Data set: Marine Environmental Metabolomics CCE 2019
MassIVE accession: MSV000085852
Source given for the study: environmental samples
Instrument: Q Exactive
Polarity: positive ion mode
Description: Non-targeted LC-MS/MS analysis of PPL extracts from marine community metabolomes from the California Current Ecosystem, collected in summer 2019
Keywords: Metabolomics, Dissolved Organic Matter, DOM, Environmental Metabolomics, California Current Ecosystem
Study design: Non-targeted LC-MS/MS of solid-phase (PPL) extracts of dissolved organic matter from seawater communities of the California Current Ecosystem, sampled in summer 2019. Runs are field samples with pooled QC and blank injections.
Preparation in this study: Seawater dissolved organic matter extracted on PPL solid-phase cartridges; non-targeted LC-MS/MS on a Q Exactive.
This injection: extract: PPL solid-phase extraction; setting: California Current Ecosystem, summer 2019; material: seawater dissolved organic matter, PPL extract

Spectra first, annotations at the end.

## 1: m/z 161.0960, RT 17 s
>20% at m/z 161.0961 [precursor].
5-20% at m/z 133.1014 [C10H13+]	105.0702 [C8H9+]	146.0725 [C10H10O+•].
<5% at m/z 121.0652 [C8H9O+]	133.0651 [C9H9O+]	143.0857 [C11H11+]	119.0854 [C9H11+]	120.0558	145.0645 [C10H9O+]	93.0452	107.0497 [C7H7O+]	128.0627	117.0701 [C9H9+]	127.1465	91.0547 [C7H7+]	90.0861.
## 2: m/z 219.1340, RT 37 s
>20% at m/z 187.1078 [C8H15N2O3+]	125.0711 [C6H9N2O+]	201.1233 [C9H17N2O3+]	83.0610 [C4H7N2+]	113.0714 [C5H9N2O+]	202.1228	96.0449 [C5H6NO+].
5-20% at m/z 95.0609 [C5H7N2+]	127.0867 [C6H11N2O+]	84.0450 [C4H6NO+]	174.1278	110.0605 [C6H8NO+]	139.0865 [C7H11N2O+]	160.0758	98.0606 [C5H8NO+]	139.0586	169.0971 [C8H13N2O2+]	160.1120	114.0554 [C5H8NO2+]	170.0813 [C8H12NO3+]	126.0551 [C6H8NO2+]	141.1022 [C7H13N2O+].
## 3: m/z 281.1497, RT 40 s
>20% at m/z 281.1510 [precursor].
5-20% at m/z 263.1396 [C14H19N2O3+]	245.1286 [C14H17N2O2+]	263.1042.
<5% at m/z 264.1216	249.1237 [C13H17N2O3+]	235.1087 [C12H15N2O3+]	264.0871	163.0869 [C9H11N2O+]	221.1293 [C12H17N2O2+]	249.0916	235.1449 [C13H19N2O2+]	147.0918 [C9H11N2+]	237.1228	165.0657 [C8H9N2O2+]	176.1069 [C11H14NO+]	165.1026 [C9H13N2O+]	192.1023 [C11H14NO2+]	263.0675	263.1826	246.1130 [C14H16NO3+]	138.0554 [C7H8NO2+].
## 4: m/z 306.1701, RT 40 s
>20% at m/z 306.1702 [precursor].
<5% at m/z 288.1599 [C17H22NO3+]	288.1245	274.1440 [C16H20NO3+]	260.1654 [C16H22NO2+]	246.1499 [C15H20NO2+]	178.1591 [C12H20N+]	288.1963	96.0811 [C6H10N+]	262.1792	130.0865 [C6H12NO2+]	260.1270	206.1174 [C12H16NO2+]	246.1132 [C14H16NO3+]	232.1314	289.1194	160.1116	87.0446 [C4H7O2+]	289.1545	262.1459	190.0867 [C11H12NO2+]	244.1701 [C16H22NO+].
## 5: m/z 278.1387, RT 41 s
>20% at m/z 278.1393 [precursor].
<5% at m/z 260.1289 [C15H18NO3+]	260.1654	218.1170	160.1122 [C11H14N+]	246.1127 [C14H16NO3+]	232.1342 [C14H18NO2+]	116.0710 [C5H10NO2+]	234.1486	260.0907	100.0764 [C5H10NO+]	204.1023 [C12H14NO2+]	130.0866 [C6H12NO2+]	204.1386 [C13H18NO+]	232.0977 [C13H14NO3+]	155.0335 [C7H7O4+]	98.0604 [C5H8NO+]	95.0496 [C6H7O+]	126.0552 [C6H8NO2+]	163.0869	216.1383 [C14H18NO+]	125.0599 [C7H9O2+].
## 6: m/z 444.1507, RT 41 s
>20% at m/z 409.1130 [C19H21O10+]	391.1013	363.1080 [C18H19O8+]	345.0972 [C18H17O7+]	381.1198 [C18H21O9+]	427.1257 [C19H23O11+]	317.1023 [C17H17O6+]	373.0916 [C19H17O8+]	327.0871 [C18H15O6+]	299.0916 [C17H15O5+]	335.1131 [C17H19O7+]	301.1082 [C17H17O5+]	255.1019 [C16H15O3+]	391.1418	303.0865 [C16H15O6+]	331.0815 [C17H15O7+]	273.1125 [C16H17O4+]	259.0968 [C15H15O4+].
5-20% at m/z 271.0975 [C16H15O4+]	229.0867 [C14H13O3+]	349.0926 [C17H17O8+]	327.1232.
## 7: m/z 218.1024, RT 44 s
>20% at m/z 138.0551 [C7H8NO2+]	126.0552 [C6H8NO2+]	84.0450 [C4H6NO+]	140.0706 [C7H10NO2+]	98.0605 [C5H8NO+]	158.0813 [C7H12NO3+]	182.0813 [C9H12NO3+].
5-20% at m/z 168.0655 [C8H10NO3+]	96.0450 [C5H6NO+]	200.0918 [C9H14NO4+]	111.0444 [C6H7O2+]	218.1005 [precursor]	144.0656 [C6H10NO3+]	141.0547 [C7H9O3+]	108.0448 [C6H6NO+]	109.0287 [C6H5O2+]	128.0705 [C6H10NO2+]	97.0289 [C5H5O2+]	83.0498 [C5H7O+]	114.0554 [C5H8NO2+]	112.0764 [C6H10NO+].
<5% at m/z 81.0343 [C5H5O+].
## 8: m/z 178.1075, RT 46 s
>20% at m/z 146.0812 [C6H12NO3+]	84.0450 [C4H6NO+]	85.0290 [C4H5O2+]	160.0972 [C7H14NO3+]	87.0446 [C4H7O2+]	178.1077 [precursor]	99.0446 [C5H7O2+]	83.0498 [C5H7O+]	98.0606 [C5H8NO+]	128.0707 [C6H10NO2+]	86.0607 [C4H8NO+]	104.0709 [C4H10NO2+].
5-20% at m/z 100.0762 [C5H10NO+]	118.0506 [C4H8NO3+]	101.0603 [C5H9O2+]	118.0870 [C5H12NO2+]	110.0604 [C6H8NO+]	111.0445 [C6H7O2+]	85.0654 [C5H9O+]	115.0760 [C6H11O2+]	150.0916	82.0658 [C5H8N+].
## 9: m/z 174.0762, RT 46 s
>20% at m/z 128.0708 [C6H10NO2+]	114.0553 [C5H8NO2+]	132.0657 [C5H10NO3+]	156.0656 [C7H10NO3+]	126.0552 [C6H8NO2+]	97.0289 [C5H5O2+]	84.0450 [C4H6NO+]	96.0449 [C5H6NO+]	86.0606 [C4H8NO+]	113.9640	142.0499 [C6H8NO3+].
5-20% at m/z 100.0397 [C4H6NO2+]	174.0762 [precursor]	98.0606 [C5H8NO+]	88.0763 [C4H10NO+]	83.0497 [C5H7O+]	111.0444 [C6H7O2+]	110.0606 [C6H8NO+]	112.0758 [C6H10NO+]	115.0393 [C5H7O3+]	131.9743	100.0758 [C5H10NO+].
## 10: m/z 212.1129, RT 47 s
>20% at m/z 85.0290 [C4H5O2+]	145.0497 [C6H9O4+]	127.0392 [C6H7O3+]	163.0602 [C6H11O5+]	97.0288 [C5H5O2+]	91.0395 [C3H7O3+]	99.0445 [C5H7O2+]	159.0654 [C7H11O4+].
5-20% at m/z 177.0760 [C7H13O5+]	87.0446 [C4H7O2+]	141.0551 [C7H9O3+]	109.0289 [C6H5O2+]	81.0341 [C5H5O+].
<5% at m/z 117.0553 [C5H9O3+]	105.0550 [C4H9O3+]	75.0447	166.0861	212.1091	152.0698	111.0445	110.0606	124.0766.
## 11: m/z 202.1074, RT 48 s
>20% at m/z 142.0864 [C7H12NO2+]	125.0600 [C7H9O2+]	128.0708 [C6H10NO2+]	124.0759 [C7H10NO+]	111.0444 [C6H7O2+]	98.0606 [C5H8NO+]	97.0653 [C6H9O+]	99.0446 [C5H7O2+]	184.0968 [C9H14NO3+]	140.0708 [C7H10NO2+]	110.0605 [C6H8NO+]	166.0864 [C9H12NO2+]	83.0498 [C5H7O+]	202.1068 [precursor]	96.0813 [C6H10N+]	170.0813 [C8H12NO3+]	84.0451 [C4H6NO+]	100.0761 [C5H10NO+]	86.0607 [C4H8NO+].
5-20% at m/z 152.0706 [C8H10NO2+]	82.0658 [C5H8N+]	142.0502 [C6H8NO3+].
## 12: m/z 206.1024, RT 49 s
>20% at m/z 128.0708 [C6H10NO2+]	170.0812 [C8H12NO3+]	111.0444 [C6H7O2+]	126.0551 [C6H8NO2+]	84.0450 [C4H6NO+]	83.0498 [C5H7O+]	188.0920 [C8H14NO4+]	110.0605 [C6H8NO+].
5-20% at m/z 146.0812 [C6H12NO3+]	82.0658 [C5H8N+]	152.0704 [C8H10NO2+]	98.0605 [C5H8NO+]	97.0289 [C5H5O2+]	85.0290 [C4H5O2+]	86.0607 [C4H8NO+]	174.1127	114.0553 [C5H8NO2+]	88.0763 [C4H10NO+]	100.0763 [C5H10NO+]	188.1276	96.0449 [C5H6NO+].
<5% at m/z 156.0659 [C7H10NO3+].
## 13: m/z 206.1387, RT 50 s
>20% at m/z 206.1386 [precursor]	174.1125 [C8H16NO3+]	128.0707 [C6H10NO2+]	88.0762 [C4H10NO+]	170.0812	111.0444 [C6H7O2+]	112.0760 [C6H10NO+]	97.0289 [C5H5O2+]	126.0551 [C6H8NO2+]	84.0450 [C4H6NO+]	188.1281 [C9H18NO3+]	188.0919	156.1019 [C8H14NO2+]	100.0761 [C5H10NO+]	83.0498 [C5H7O+].
5-20% at m/z 132.1020 [C6H14NO2+]	116.0709 [C5H10NO2+]	113.0600 [C6H9O2+]	99.0445 [C5H7O2+]	114.0553	146.0812 [C6H12NO3+]	98.0605 [C5H8NO+].
## 14: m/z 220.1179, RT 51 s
>20% at m/z 142.0864 [C7H12NO2+]	83.0498 [C5H7O+]	99.0445 [C5H7O2+]	128.0708 [C6H10NO2+]	125.0600 [C7H9O2+]	202.1075 [C9H16NO4+]	111.0444 [C6H7O2+]	184.0970 [C9H14NO3+]	170.0812 [C8H12NO3+]	110.0604 [C6H8NO+]	100.0762 [C5H10NO+]	124.0760 [C7H10NO+]	85.0290 [C4H5O2+]	97.0653 [C6H9O+]	98.0606 [C5H8NO+]	140.0707 [C7H10NO2+]	202.1435	160.0969 [C7H14NO3+]	220.1178 [precursor]	84.0450 [C4H6NO+]	166.0863 [C9H12NO2+]	101.0602 [C5H9O2+].
## 15: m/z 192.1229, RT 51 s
>20% at m/z 160.0969 [C7H14NO3+]	98.0605 [C5H8NO+]	192.1231 [precursor]	118.0865 [C5H12NO2+]	113.0600 [C6H9O2+]	84.0450 [C4H6NO+]	142.0864 [C7H12NO2+].
5-20% at m/z 88.0763 [C4H10NO+]	86.0606 [C4H8NO+]	102.0554 [C4H8NO2+]	174.1126 [C8H16NO3+]	100.0761 [C5H10NO+]	114.0916 [C6H12NO+]	112.0760 [C6H10NO+]	97.0653 [C6H9O+]	132.1020 [C6H14NO2+]	128.0708 [C6H10NO2+]	99.0445 [C5H7O2+]	85.0290 [C4H5O2+]	85.0654 [C5H9O+]	84.0814 [C5H10N+]	87.0446 [C4H7O2+].
## 16: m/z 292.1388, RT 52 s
>20% at m/z 292.1407 [precursor]	130.0865 [C6H12NO2+]	274.1284 [C12H20NO6+].
5-20% at m/z 116.0710 [C5H10NO2+]	260.1123	87.0447 [C4H7O2+]	98.0607 [C5H8NO+]	88.0763 [C4H10NO+]	126.0551 [C6H8NO2+]	242.1024 [C11H16NO5+]	148.0969 [C6H14NO3+]	229.1187	256.1163	111.0445 [C6H7O2+]	140.0704 [C7H10NO2+]	164.0708 [C9H10NO2+]	139.0392 [C7H7O3+]	155.0342 [C7H7O4+]	125.0235 [C6H5O3+]	224.0918 [C11H14NO4+]	181.0494 [C9H9O4+]	99.0447 [C5H7O2+].
## 17: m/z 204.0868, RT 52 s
>20% at m/z 126.0552 [C6H8NO2+]	84.0450 [C4H6NO+]	138.0550 [C7H8NO2+]	144.0656 [C6H10NO3+].
5-20% at m/z 98.0605 [C5H8NO+]	204.0863 [precursor]	162.0763 [C6H12NO4+]	168.0655 [C8H10NO3+]	96.0450 [C5H6NO+]	186.0762 [C8H12NO4+]	83.0498 [C5H7O+]	154.0499 [C7H8NO3+]	97.0290 [C5H5O2+].
<5% at m/z 99.0445 [C5H7O2+]	104.0346 [C3H6NO3+]	113.0237	127.0394	142.0499	172.0604	85.0290	114.0553	111.0444.
## 18: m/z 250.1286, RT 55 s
>20% at m/z 138.0551 [C7H8NO2+]	126.0552 [C6H8NO2+]	168.0656 [C8H10NO3+]	218.1023 [C9H16NO5+]	140.0706 [C7H10NO2+]	182.0814 [C9H12NO3+]	200.0920 [C9H14NO4+]	111.0444 [C6H7O2+]	84.0450 [C4H6NO+]	232.0975	158.0815 [C7H12NO3+]	98.0606 [C5H8NO+]	128.0708 [C6H10NO2+].
5-20% at m/z 232.1181 [C10H18NO5+]	83.0498 [C5H7O+]	204.1011	96.0449 [C5H6NO+]	97.0290 [C5H5O2+]	90.0555 [C3H8NO2+]	85.0289 [C4H5O2+]	214.1068	110.0605 [C6H8NO+].
## 19: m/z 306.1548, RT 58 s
>20% at m/z 130.0867 [C6H12NO2+]	98.0606 [C5H8NO+]	274.1273	288.1443 [C13H22NO6+]	87.0447 [C4H7O2+]	121.0286 [C7H5O2+]	211.0732	126.0553 [C6H8NO2+]	88.0765 [C4H10NO+]	144.1022 [C7H14NO2+]	99.0446 [C5H7O2+]	219.0978	181.0503	127.0393 [C6H7O3+]	84.0449 [C4H6NO+]	138.0553 [C7H8NO2+]	110.0608 [C6H8NO+]	256.1186 [C12H18NO5+]	207.0660 [C11H11O4+]	128.0708 [C6H10NO2+].
5-20% at m/z 156.0661 [C7H10NO3+]	109.0652 [C7H9O+].
## 20: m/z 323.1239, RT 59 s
>20% at m/z 323.1251 [precursor]	305.1133 [C15H17N2O5+].
5-20% at m/z 102.0919 [C5H12NO+]	277.1178	305.1470	146.0813 [C6H12NO3+]	261.1245 [C14H17N2O3+]	126.0554 [C6H8NO2+]	287.1023	278.1031 [C14H16NO5+]	306.1015	259.1067 [C11H17NO6+•].
<5% at m/z 87.0448 [C4H7O2+]	277.0825 [C13H13N2O5+]	305.0765	135.0442 [C8H7O2+]	83.0500 [C5H7O+]	85.0292 [C4H5O2+]	111.0445 [C6H7O2+]	263.1031 [C13H15N2O4+]	124.0764 [C7H10NO+]	291.0990 [C14H15N2O5+].
## 21: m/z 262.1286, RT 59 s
>20% at m/z 244.1181 [C11H18NO5+]	111.0444 [C6H7O2+]	152.0708 [C8H10NO2+]	124.0760 [C7H10NO+]	140.0707 [C7H10NO2+]	184.0970 [C9H14NO3+]	126.0552 [C6H8NO2+]	212.0917 [C10H14NO4+]	98.0603 [C5H8NO+]	83.0499 [C5H7O+]	99.0446 [C5H7O2+]	128.0707 [C6H10NO2+]	134.0603 [C8H8NO+]	110.0606 [C6H8NO+]	216.1036	170.0819 [C8H12NO3+]	125.0602 [C7H9O2+]	85.0291 [C4H5O2+]	95.0497 [C6H7O+]	142.0864 [C7H12NO2+]	226.1078 [C11H16NO4+]	230.1024 [C10H16NO5+].
## 22: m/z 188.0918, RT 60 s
>20% at m/z 84.0450 [C4H6NO+]	128.0708 [C6H10NO2+]	85.0290 [C4H5O2+]	111.0444 [C6H7O2+]	126.0552 [C6H8NO2+]	83.0498 [C5H7O+]	170.0812 [C8H12NO3+]	146.0812 [C6H12NO3+].
5-20% at m/z 188.0922 [precursor]	110.0604 [C6H8NO+]	129.0548 [C6H9O3+]	86.0606 [C4H8NO+]	152.0707 [C8H10NO2+]	82.0658 [C5H8N+]	114.0553 [C5H8NO2+]	98.0605 [C5H8NO+]	100.0762 [C5H10NO+].
<5% at m/z 156.0655 [C7H10NO3+]	96.0449	87.0446	124.0760	142.0863.
## 23: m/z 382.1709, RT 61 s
>20% at m/z 138.0551 [C7H8NO2+]	126.0552 [C6H8NO2+]	204.0868 [C8H14NO5+]	186.0762 [C8H12NO4+]	144.0657 [C6H10NO3+]	168.0657 [C8H10NO3+].
5-20% at m/z 84.0450 [C4H6NO+]	98.0605 [C5H8NO+]	111.0444 [C6H7O2+]	365.1388	200.0921 [C9H14NO4+]	182.0811 [C9H12NO3+]	140.0710 [C7H10NO2+]	365.0889	170.0813 [C8H12NO3+]	96.0450 [C5H6NO+]	364.0994	97.0287 [C5H5O2+]	127.0389 [C6H7O3+]	83.0498 [C5H7O+]	128.0709 [C6H10NO2+]	218.1024 [C9H16NO5+].
## 24: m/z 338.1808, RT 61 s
>20% at m/z 160.0969 [C7H14NO3+]	321.1071	320.1203	174.1129 [C8H16NO3+]	98.0604 [C5H8NO+]	320.1724 [C14H26NO7+]	88.0763 [C4H10NO+]	288.1450 [C13H22NO6+]	306.1569 [C13H24NO7+].
5-20% at m/z 111.0447 [C6H7O2+]	144.1022 [C7H14NO2+]	112.0763 [C6H10NO+]	84.0450 [C4H6NO+]	83.0499 [C5H7O+]	99.0446 [C5H7O2+]	126.0554 [C6H8NO2+]	85.0291 [C4H5O2+]	130.0869 [C6H12NO2+]	320.0802	128.0712 [C6H10NO2+]	293.1144	110.0605 [C6H8NO+].
## 25: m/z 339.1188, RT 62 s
>20% at m/z 339.1190 [precursor]	321.1081 [C15H17N2O6+]	293.1136 [C14H17N2O5+].
5-20% at m/z 321.1438	275.0998	322.0886	303.0958	303.1308	232.0970 [C13H14NO3+]	277.1185 [C14H17N2O4+]	276.0873 [C14H14NO5+]	322.1344	247.1063	83.0496 [C5H7O+]	294.0967	87.0447 [C4H7O2+]	110.0606 [C6H8NO+]	163.0753 [C10H11O2+]	125.0599 [C7H9O2+]	109.0653 [C7H9O+]	95.0496 [C6H7O+]	111.0444 [C6H7O2+].

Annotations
1 (161.0960): Ion formula C11H13O+; adduct and structure open.
Candidates, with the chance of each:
- 2,8-dimethyl-3,4-dihydro-2H-chromen-4-ol, Cc1cccc2c1OC(C)CC2O as [M+H-H2O]+: 4%
- 2,6-dimethyl-2H-chromene, Cc1ccc2c(c1)C=CC(C)O2 as [M+H]+: 3%
- 2,7-dimethyl-2H-chromene, Cc1ccc2c(c1)OC(C)C=C2 as [M+H]+: 3%
- Cc1ccc2c(c1)C(O)C(C)CO2 as [M+H-H2O]+ (in silico): 3%
- other: 87%
2 (219.1340): Ion C9H19N2O4+, likely [M+H]+ of C9H18N2O4; structure open.
3 (281.1497): Ion formula C14H21N2O4+; adduct and structure open.
Candidates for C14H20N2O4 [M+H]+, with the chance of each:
- NCCCC(NC(Cc1ccccc1)C(=O)O)C(=O)O: 15%
- 2,5-bis(propylamino)terephthalic acid, CCCNc1cc(C(=O)O)c(NCCC)cc1C(=O)O: 9%
- other: 76%
4 (306.1701): Ion formula C17H24NO4+; adduct and structure open.
5 (278.1387): Ion formula C15H20NO4+; adduct and structure open.
6 (444.1507): Ion C19H26NO11+, likely [M+NH4]+ of C19H22O11; structure open.
7 (218.1024): Ion formula C9H16NO5+; adduct and structure open.
8 (178.1075): Ion C7H16NO4+, likely [M+H]+ of C7H15NO4; structure open. Likely class: Organooxygen compounds.
9 (174.0762): Ion C7H12NO4+, likely [M+H]+ of C7H11NO4; structure open.
10 (212.1129): Ion C7H18NO6+, likely [M+NH4]+ of C7H14O6; structure open.
Candidates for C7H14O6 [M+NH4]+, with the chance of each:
- Methyl beta-galactoside, COC1OC(CO)C(O)C(O)C1O: 50%
- 1-(5-hydroxy-4-methoxy-1,3-dioxan-2-yl)ethane-1,2-diol, COC1OC(C(O)CO)OCC1O: 11%
- other: 39%
11 (202.1074): Ion formula C9H16NO4+; adduct and structure open.
12 (206.1024): Ion C8H16NO5+, likely [M+H]+ of C8H15NO5; structure open.
13 (206.1387): Ion formula C9H20NO4+; adduct and structure open.
14 (220.1179): Ion C9H18NO5+, likely [M+H]+ of C9H17NO5; structure open.
15 (192.1229): Ion formula C8H18NO4+; adduct and structure open. Likely class: Organooxygen compounds.
16 (292.1388): Ion formula C12H22NO7+; adduct and structure open.
17 (204.0868): Ion formula C8H14NO5+; adduct and structure open. Possibly formed in the source.
18 (250.1286): Ion C10H20NO6+, likely [M+H]+ of C10H19NO6; structure open. Likely class: Organooxygen compounds.
19 (306.1548): Ion formula C13H24NO7+; adduct and structure open.
20 (323.1239): Ion formula C15H19N2O6+; adduct and structure open.
21 (262.1286): Ion formula C11H20NO6+; adduct and structure open.
22 (188.0918): Ion formula C8H14NO4+; adduct and structure open. Likely class: Organooxygen compounds. Possibly formed in the source.
23 (382.1709): Ion C15H28NO10+, likely [M+H]+ of C15H27NO10; structure open. Likely class: Organooxygen compounds.
24 (338.1808): Ion C14H28NO8+, likely [M+H]+ of C14H27NO8; structure open. Likely class: Organooxygen compounds.
25 (339.1188): Ion C15H19N2O7+, likely [M+H]+ of C15H18N2O7; structure open.
